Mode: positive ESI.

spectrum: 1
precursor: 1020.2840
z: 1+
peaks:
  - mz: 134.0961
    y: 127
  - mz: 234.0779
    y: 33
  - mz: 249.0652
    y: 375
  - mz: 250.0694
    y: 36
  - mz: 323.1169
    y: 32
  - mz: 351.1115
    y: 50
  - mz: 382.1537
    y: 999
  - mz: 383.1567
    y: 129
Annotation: No confident match or formula. Observed at 5.5 min.

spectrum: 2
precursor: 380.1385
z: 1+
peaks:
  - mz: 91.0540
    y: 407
    ann: "C7H7+"
  - mz: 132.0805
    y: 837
    ann: "C9H10N+"
  - mz: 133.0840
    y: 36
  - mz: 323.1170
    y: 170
    ann: "C22H15N2O+"
  - mz: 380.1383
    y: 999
    ann: "C24H18N3O2+ (precursor)"
Annotation: Ion formula C24H18N3O2+; adduct and structure open. Class: Pyrimidodiazepines. Observed at 5.6 min.

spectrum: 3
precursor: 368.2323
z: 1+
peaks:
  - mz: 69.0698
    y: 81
    ann: "C5H9+"
  - mz: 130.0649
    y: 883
    ann: "C9H8N+"
  - mz: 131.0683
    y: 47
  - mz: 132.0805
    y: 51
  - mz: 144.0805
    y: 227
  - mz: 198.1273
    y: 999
    ann: "C14H16N+"
  - mz: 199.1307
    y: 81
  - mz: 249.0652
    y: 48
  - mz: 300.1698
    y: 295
    ann: "C17H22N3O2+"
  - mz: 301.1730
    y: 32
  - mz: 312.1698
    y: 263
    ann: "C18H22N3O2+"
  - mz: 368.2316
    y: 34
    ann: "C22H30N3O2+ (precursor)"
Annotation: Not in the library, but it fragments like Tryprostatin B (CC(C)=CCc1[nH]c2ccccc2c1CC1NC(=O)C2CCCN2C1=O) offset by +16.0313 = +CH4. (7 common, 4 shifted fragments) Ion C22H30N3O2+, neutral C22H29N3O2. Treat the relationship as a lead only. Observed at 5.5 min.

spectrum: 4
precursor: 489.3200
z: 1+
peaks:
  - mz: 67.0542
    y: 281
    ann: "C5H7+"
  - mz: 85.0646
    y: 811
    ann: "C5H9O+"
  - mz: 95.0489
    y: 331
    ann: "C6H7O+"
  - mz: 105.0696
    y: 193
    ann: "C8H9+"
  - mz: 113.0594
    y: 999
    ann: "C6H9O2+"
  - mz: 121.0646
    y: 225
    ann: "C8H9O+"
  - mz: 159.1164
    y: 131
    ann: "C12H15+"
  - mz: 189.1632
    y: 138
    ann: "C14H21+"
  - mz: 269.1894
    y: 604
    ann: "C19H25O+"
  - mz: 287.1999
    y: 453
    ann: "C19H27O2+"
  - mz: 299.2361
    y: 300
    ann: "C21H31O+"
  - mz: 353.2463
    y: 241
    ann: "C24H33O2+"
  - mz: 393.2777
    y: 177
    ann: "C27H37O2+"
  - mz: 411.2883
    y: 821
    ann: "C27H39O3+"
  - mz: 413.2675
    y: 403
    ann: "C26H37O4+"
  - mz: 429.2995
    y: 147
    ann: "C27H41O4+"
  - mz: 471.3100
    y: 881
    ann: "C29H43O5+"
  - mz: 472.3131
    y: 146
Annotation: Ion formula C29H45O6+; adduct and structure open. Class: Steroids and steroid derivatives. Observed at 5.6 min.

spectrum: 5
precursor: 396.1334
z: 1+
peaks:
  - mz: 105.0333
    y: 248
    ann: "C7H5O+ benzoyl"
  - mz: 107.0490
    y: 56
    ann: "C7H7O+"
  - mz: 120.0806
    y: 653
    ann: "C8H10N+"
  - mz: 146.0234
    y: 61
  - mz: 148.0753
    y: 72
    ann: "C9H10NO+"
  - mz: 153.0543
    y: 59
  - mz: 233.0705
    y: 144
    ann: "C15H9N2O+"
  - mz: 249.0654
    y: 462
    ann: "C15H9N2O2+"
  - mz: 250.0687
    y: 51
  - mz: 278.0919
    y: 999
    ann: "C16H12N3O2+"
  - mz: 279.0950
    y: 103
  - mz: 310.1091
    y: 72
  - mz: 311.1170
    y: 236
    ann: "C21H15N2O+"
  - mz: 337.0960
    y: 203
    ann: "C22H13N2O2+"
  - mz: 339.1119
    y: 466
    ann: "C22H15N2O2+"
  - mz: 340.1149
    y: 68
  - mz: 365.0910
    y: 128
    ann: "C23H13N2O3+"
  - mz: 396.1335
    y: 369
    ann: "C24H18N3O3+ (precursor)"
Annotation: Putatively 6'-methyl-3-phenylspiro[oxirane-2,7'-quinazolino[3,2-a][1,4]benzodiazepine]-5',13'-dione (C24H17N3O3, [M+H]+): CN1C(=O)c2ccccc2-n2c(nc3ccccc3c2=O)C12OC2c1ccccc1. Observed at 5.6 min.

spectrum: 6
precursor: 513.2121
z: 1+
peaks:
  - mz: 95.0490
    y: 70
    ann: "C6H7O+"
  - mz: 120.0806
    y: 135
    ann: "C8H10N+"
  - mz: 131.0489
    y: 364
    ann: "C9H7O+"
  - mz: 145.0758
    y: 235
    ann: "C9H9N2+"
  - mz: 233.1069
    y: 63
    ann: "C16H13N2+"
  - mz: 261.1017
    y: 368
    ann: "C17H13N2O+"
  - mz: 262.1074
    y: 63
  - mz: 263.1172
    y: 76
    ann: "C17H15N2O+"
  - mz: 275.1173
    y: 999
    ann: "C18H15N2O+"
  - mz: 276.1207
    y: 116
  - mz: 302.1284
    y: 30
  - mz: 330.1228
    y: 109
    ann: "C20H16N3O2+"
  - mz: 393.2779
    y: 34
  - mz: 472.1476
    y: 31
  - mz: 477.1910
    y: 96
    ann: "C29H25N4O3+"
  - mz: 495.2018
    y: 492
    ann: "C29H27N4O4+"
  - mz: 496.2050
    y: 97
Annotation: Likely formula C29H28N4O5 ([M+H]+, ion C29H29N4O5+). Class: Carboxylic acids and derivatives. Observed at 5.6 min.

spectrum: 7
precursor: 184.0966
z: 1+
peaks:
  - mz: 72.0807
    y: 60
    ann: "C4H10N+"
  - mz: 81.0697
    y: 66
    ann: "C6H9+"
  - mz: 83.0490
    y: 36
    ann: "C5H7O+"
  - mz: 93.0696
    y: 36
    ann: "C7H9+"
  - mz: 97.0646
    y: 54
    ann: "C6H9O+"
  - mz: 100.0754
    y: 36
    ann: "C5H10NO+"
  - mz: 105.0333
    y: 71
    ann: "C7H5O+"
  - mz: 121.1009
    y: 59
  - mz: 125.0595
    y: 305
    ann: "C7H9O2+"
  - mz: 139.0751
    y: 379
    ann: "C8H11O2+"
  - mz: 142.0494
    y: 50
    ann: "C6H8NO3+"
  - mz: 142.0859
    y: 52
    ann: "C7H12NO2+"
  - mz: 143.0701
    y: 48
    ann: "C7H11O3+"
  - mz: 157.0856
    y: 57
    ann: "C8H13O3+"
  - mz: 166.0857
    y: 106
    ann: "C9H12NO2+"
  - mz: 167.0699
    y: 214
    ann: "C9H11O3+"
  - mz: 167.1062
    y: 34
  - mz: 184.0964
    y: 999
    ann: "C9H14NO3+ (precursor)"
Annotation: Ion formula C9H14NO3+; adduct and structure open. Observed at 5.6 min.

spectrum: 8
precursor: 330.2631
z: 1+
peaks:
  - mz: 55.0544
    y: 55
    ann: "C4H7+"
  - mz: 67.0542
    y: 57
    ann: "C5H7+"
  - mz: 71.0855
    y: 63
    ann: "C5H11+"
  - mz: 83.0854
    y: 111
    ann: "C6H11+"
  - mz: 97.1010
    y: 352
    ann: "C7H13+"
  - mz: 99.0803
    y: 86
    ann: "C6H11O+"
  - mz: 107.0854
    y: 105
    ann: "C8H11+"
  - mz: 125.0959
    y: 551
    ann: "C8H13O+"
  - mz: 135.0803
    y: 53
    ann: "C9H11O+"
  - mz: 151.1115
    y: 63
    ann: "C10H15O+"
  - mz: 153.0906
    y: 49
    ann: "C9H13O2+"
  - mz: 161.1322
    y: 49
    ann: "C12H17+"
  - mz: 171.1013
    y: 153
    ann: "C9H15O3+"
  - mz: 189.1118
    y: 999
    ann: "C9H17O4+"
  - mz: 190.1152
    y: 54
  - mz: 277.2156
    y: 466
    ann: "C18H29O2+"
  - mz: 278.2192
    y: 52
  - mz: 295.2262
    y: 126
    ann: "C18H31O3+"
Annotation: Likely formula C18H32O4 ([M+NH4]+, ion C18H36NO4+). Class: Fatty Acyls. Observed at 5.6 min.

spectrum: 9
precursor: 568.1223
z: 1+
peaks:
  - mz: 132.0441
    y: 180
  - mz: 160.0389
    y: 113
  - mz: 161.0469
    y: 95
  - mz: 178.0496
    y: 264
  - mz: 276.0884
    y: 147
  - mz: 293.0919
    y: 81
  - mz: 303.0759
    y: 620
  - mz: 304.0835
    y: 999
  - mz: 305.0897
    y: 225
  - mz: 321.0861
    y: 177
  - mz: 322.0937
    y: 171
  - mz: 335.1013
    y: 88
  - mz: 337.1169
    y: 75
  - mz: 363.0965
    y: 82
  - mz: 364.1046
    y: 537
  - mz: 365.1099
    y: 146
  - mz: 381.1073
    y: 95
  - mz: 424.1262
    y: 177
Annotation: Not annotated. Observed at 5.6 min.

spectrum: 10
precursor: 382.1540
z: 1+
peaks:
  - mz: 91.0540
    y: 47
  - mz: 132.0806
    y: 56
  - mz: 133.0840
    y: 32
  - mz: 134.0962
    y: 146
    ann: "C9H12N+"
  - mz: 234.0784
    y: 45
    ann: "C15H10N2O+•"
  - mz: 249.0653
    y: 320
    ann: "C15H9N2O2+"
  - mz: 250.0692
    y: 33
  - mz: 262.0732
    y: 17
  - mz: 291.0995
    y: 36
    ann: "C17H13N3O2+•"
  - mz: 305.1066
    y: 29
    ann: "C22H13N2+"
  - mz: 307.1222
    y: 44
    ann: "C22H15N2+"
  - mz: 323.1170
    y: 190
    ann: "C22H15N2O+"
  - mz: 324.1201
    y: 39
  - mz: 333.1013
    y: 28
    ann: "C23H13N2O+"
  - mz: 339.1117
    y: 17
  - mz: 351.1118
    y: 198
    ann: "C23H15N2O2+"
  - mz: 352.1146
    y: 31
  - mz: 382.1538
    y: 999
    ann: "C24H20N3O2+ (precursor)"
Annotation: [M+H]+ of C24H19N3O2. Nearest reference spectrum Benzomalvin-A, c12ccccc1-n1c(nc3ccccc3c1=O)C(Cc1ccccc1)N(C)C2=O; the fit is partial, so an isomer is as likely. Observed at 5.6 min.

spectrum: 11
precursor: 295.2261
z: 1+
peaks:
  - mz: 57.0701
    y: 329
    ann: "C4H9+"
  - mz: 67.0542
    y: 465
    ann: "C5H7+"
  - mz: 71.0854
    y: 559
    ann: "C5H11+"
  - mz: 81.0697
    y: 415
    ann: "C6H9+"
  - mz: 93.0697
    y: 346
    ann: "C7H9+"
  - mz: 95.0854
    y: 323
    ann: "C7H11+"
  - mz: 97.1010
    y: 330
    ann: "C7H13+"
  - mz: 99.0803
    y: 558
    ann: "C6H11O+"
  - mz: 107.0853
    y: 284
    ann: "C8H11+"
  - mz: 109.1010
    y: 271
    ann: "C8H13+"
  - mz: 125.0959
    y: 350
    ann: "C8H13O+"
  - mz: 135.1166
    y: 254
    ann: "C10H15+"
  - mz: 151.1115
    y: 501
    ann: "C10H15O+"
  - mz: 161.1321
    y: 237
    ann: "C12H17+"
  - mz: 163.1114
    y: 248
    ann: "C11H15O+"
  - mz: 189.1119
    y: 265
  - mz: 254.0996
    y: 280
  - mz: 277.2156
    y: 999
    ann: "C18H29O2+"
Annotation: Ion formula C18H31O3+; adduct and structure open. Observed at 5.6 min.

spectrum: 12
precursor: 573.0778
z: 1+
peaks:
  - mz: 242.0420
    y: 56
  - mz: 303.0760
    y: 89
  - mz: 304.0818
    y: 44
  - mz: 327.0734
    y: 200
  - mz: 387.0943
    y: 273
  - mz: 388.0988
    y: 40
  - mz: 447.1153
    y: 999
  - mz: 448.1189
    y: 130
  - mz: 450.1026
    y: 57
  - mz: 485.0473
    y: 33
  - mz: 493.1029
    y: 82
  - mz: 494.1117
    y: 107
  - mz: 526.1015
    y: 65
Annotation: Not annotated. Observed at 5.6 min.

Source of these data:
Source given for the study: Alternaria
MS platform: Q Exactive
Run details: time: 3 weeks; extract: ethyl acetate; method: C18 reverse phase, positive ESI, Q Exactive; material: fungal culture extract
Data set: Chemical and Genetic Fungal Diversity
Tags: LCMS, ALTERNARIA
